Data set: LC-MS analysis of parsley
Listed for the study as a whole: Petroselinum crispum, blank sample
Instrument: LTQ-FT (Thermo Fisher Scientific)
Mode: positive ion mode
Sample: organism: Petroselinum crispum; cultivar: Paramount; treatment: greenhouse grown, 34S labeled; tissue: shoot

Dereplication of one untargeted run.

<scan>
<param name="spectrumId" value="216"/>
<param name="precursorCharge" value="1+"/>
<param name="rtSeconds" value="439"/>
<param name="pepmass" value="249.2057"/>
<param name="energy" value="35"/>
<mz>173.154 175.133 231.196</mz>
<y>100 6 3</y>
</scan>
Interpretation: Fragments: 175.133 C9H19O3+, 173.154 C10H21O2+. Ion C13H29O4+, likely [M+H]+ of C13H28O4; structure open. Likely class: Organooxygen compounds. Estimated probability 0.97.

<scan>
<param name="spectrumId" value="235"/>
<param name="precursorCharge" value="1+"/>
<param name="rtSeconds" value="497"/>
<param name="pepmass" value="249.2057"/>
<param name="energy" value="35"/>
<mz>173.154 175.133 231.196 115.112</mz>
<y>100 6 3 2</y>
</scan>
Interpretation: Ion C13H29O4+, likely [M+H]+ of C13H28O4; structure open. Likely class: Organooxygen compounds. Estimated probability 0.97.

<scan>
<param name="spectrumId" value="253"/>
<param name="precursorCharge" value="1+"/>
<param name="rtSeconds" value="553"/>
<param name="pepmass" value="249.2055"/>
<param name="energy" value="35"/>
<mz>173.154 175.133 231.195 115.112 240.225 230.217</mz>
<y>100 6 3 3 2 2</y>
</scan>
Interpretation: Ion C13H29O4+, likely [M+H]+ of C13H28O4; structure open. Likely class: Organooxygen compounds. Estimated probability 0.97.

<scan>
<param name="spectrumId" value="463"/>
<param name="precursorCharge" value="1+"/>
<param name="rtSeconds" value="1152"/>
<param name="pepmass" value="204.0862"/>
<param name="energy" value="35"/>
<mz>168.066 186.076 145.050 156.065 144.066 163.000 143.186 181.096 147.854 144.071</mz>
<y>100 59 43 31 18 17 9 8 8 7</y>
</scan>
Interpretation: Peaks explained: 186.076 C8H12NO4+, 168.066 C8H10NO3+, 156.065 C7H10NO3+, 145.050 C6H9O4+. Ion formula C8H14NO5+; adduct and structure open. Estimated probability 1.00.

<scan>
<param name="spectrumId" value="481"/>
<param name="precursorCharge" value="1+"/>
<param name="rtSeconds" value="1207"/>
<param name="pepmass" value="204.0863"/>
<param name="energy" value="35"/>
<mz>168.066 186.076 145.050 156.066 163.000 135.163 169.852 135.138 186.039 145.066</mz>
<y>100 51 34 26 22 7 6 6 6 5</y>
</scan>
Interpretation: Fragments: 186.076 C8H12NO4+, 168.066 C8H10NO3+. Ion formula C8H14NO5+; adduct and structure open. Estimated probability 0.93.

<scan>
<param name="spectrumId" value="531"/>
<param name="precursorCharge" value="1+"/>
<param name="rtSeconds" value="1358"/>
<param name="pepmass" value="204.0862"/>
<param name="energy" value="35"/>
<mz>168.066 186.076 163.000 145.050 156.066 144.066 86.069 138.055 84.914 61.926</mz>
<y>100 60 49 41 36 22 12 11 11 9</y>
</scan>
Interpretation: Fragments: 186.076 C8H12NO4+, 168.066 C8H10NO3+, 156.066 C7H10NO3+, 145.050 C6H9O4+. Ion formula C8H14NO5+; adduct and structure open. Estimated probability 0.97.

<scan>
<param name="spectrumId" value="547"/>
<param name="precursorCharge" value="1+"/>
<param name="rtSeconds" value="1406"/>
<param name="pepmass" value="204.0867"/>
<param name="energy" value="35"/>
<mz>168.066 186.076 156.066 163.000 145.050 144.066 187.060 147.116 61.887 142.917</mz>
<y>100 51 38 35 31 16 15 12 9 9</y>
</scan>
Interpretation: Assigned ions: 187.060 C8H11O5+, 186.076 C8H12NO4+, 168.066 C8H10NO3+, 156.066 C7H10NO3+, 145.050 C6H9O4+, 144.066 C6H10NO3+. Ion formula C8H14NO5+; adduct and structure open. Estimated probability 0.96.

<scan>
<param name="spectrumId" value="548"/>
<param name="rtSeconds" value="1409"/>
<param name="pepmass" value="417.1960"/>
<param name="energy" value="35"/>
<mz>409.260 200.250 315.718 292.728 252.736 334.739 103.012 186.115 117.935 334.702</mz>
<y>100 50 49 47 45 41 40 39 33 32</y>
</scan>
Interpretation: Not annotated.

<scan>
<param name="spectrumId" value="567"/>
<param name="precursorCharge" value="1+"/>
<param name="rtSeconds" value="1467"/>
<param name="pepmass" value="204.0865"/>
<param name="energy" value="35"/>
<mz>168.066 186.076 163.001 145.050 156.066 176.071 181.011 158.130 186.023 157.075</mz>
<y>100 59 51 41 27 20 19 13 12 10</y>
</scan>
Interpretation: Fragments: 186.076 C8H12NO4+, 168.066 C8H10NO3+, 156.066 C7H10NO3+, 145.050 C6H9O4+. Ion formula C8H14NO5+; adduct and structure open. Estimated probability 0.98.

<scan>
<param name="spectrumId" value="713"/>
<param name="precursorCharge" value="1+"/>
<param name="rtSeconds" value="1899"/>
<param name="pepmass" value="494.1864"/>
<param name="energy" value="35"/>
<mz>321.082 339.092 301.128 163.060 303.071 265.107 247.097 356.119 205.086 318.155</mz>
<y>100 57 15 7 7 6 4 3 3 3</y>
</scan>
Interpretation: Fragments: 339.092 C12H19O11+, 321.082 C12H17O10+. Ion C20H32NO13+, likely [M+NH4]+ of C20H28O13; structure open. Likely class: Organooxygen compounds. Estimated probability 0.99.

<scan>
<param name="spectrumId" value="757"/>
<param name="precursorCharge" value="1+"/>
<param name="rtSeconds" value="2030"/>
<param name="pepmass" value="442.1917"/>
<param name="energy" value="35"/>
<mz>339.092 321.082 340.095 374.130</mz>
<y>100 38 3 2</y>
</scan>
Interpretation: Ion C17H32NO12+, likely [M+NH4]+ of C17H28O12; structure open. Estimated probability 0.96.

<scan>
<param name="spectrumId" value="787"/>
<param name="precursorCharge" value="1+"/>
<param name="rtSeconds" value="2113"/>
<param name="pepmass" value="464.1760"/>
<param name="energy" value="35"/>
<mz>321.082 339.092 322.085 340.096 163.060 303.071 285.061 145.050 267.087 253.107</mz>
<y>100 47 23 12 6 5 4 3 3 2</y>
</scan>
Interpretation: Ion C19H30NO12+, likely [M+NH4]+ of C19H26O12; structure open. Likely class: Organooxygen compounds. Estimated probability 0.99.

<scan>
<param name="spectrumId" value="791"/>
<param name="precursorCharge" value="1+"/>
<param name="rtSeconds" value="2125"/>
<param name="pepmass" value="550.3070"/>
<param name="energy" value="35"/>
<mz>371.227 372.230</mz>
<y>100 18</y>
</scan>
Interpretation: Ion C22H48NO14+, likely [M+NH4]+ of C22H44O14; structure open. Likely class: Organooxygen compounds. Estimated probability 0.93.
Ranked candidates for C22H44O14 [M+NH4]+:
0.20 OCCOCCOCCOCCOCCOCCOCCOCCOC1OC(CO)C(O)C(O)C1O (in silico)
0.80 something else

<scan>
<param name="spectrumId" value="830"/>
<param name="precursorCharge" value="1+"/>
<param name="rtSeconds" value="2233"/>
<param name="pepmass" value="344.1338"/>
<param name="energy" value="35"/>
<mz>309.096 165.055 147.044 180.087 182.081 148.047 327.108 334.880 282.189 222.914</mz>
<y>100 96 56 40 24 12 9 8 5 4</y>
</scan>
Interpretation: Main product ions: 327.108 C15H19O8+, 309.096 C15H17O7+, 182.081 C9H12NO3+, 180.087 C6H14NO5+, 165.055 C9H9O3+, 147.044 C9H7O2+. Ion formula C15H22NO8+; adduct and structure open. Estimated probability 0.98.

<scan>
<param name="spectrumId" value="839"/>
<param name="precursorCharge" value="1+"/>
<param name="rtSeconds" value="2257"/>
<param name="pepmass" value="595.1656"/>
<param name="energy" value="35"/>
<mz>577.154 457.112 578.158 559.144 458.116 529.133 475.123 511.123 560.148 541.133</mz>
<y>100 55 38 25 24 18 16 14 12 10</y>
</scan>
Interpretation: Assigned ions: 577.154 C27H29O14+, 457.112 C23H21O10+. Ion formula C27H31O15+; adduct and structure open. Estimated probability 1.00.

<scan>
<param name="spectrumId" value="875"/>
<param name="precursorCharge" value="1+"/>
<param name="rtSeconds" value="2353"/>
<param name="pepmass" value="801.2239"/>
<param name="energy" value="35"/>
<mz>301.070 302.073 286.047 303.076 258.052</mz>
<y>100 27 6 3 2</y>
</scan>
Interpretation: Ion C38H41O19+, likely [M]+ of C38H41O19; structure open. Likely class: Flavonoids. Estimated probability 0.94.
Ranked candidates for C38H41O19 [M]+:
0.08 COc1cc(C=CC(=O)OCC2OC(Oc3cc4c(OC5OC(CO)C(O)C(O)C5O)cc(O)cc4[o+]c3-c3ccc(O)c(OC)c3)C(O)C(O)C2O)ccc1O (in silico)
0.03 COc1cc(C=CC(=O)OCC2OC(OCC3OC(Oc4cc5c(O)cc(O)cc5[o+]c4-c4ccc(O)c(OC)c4)C(O)C(O)C3O)C(O)C(O)C2O)ccc1O (in silico)
0.89 something else

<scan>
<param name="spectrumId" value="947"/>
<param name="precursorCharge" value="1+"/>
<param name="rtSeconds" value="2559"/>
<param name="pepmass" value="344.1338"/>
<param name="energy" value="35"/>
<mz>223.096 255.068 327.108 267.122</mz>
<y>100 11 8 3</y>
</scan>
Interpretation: Peaks explained: 327.108 C15H19O8+, 223.096 C12H15O4+. Ion formula C15H22NO8+; adduct and structure open. Estimated probability 0.99.

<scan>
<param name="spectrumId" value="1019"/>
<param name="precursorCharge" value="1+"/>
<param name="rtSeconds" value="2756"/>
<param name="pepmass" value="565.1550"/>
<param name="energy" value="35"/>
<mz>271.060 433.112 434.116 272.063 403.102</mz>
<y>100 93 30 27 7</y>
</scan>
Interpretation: Fragment formulas: 433.112 C21H21O10+, 403.102 C20H19O9+, 271.060 C15H11O5+. Ion formula C26H29O14+; adduct and structure open. Estimated probability 1.00.

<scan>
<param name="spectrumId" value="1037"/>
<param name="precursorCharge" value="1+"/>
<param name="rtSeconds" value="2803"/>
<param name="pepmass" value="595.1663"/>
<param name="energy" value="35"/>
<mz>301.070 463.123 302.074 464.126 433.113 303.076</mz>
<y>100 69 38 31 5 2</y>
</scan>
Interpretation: Main product ions: 463.123 C22H23O11+, 301.070 C16H13O6+. Ion formula C27H31O15+; adduct and structure open. Estimated probability 1.00.

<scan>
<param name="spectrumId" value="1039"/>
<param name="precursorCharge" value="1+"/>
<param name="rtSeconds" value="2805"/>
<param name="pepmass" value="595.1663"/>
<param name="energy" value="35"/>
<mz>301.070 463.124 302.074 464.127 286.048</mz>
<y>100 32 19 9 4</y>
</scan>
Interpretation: Main product ions: 463.124 C22H23O11+, 301.070 C16H13O6+. Ion formula C27H31O15+; adduct and structure open. Estimated probability 1.00.
Ranked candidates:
0.12 COc1cc(OC2OC(COC3OCC(O)C(O)C3O)C(O)C(O)C2O)c2c(-c3ccc(O)c(O)c3)cc(=O)oc2c1 as [M+H]+
0.09 Peonidin 3-O-sambubioside, COc1cc(-c2[o+]c3cc(O)cc(O)c3cc2OC2OC(CO)C(O)C(O)C2OC2OCC(O)C(O)C2O)ccc1O as [M]+
0.04 3'-Methoxyapiin, COc1cc(-c2cc(=O)c3c(O)cc(OC4OC(CO)C(O)C(O)C4OC4OCC(O)(CO)C4O)cc3o2)ccc1O as [M+H]+
0.75 something else
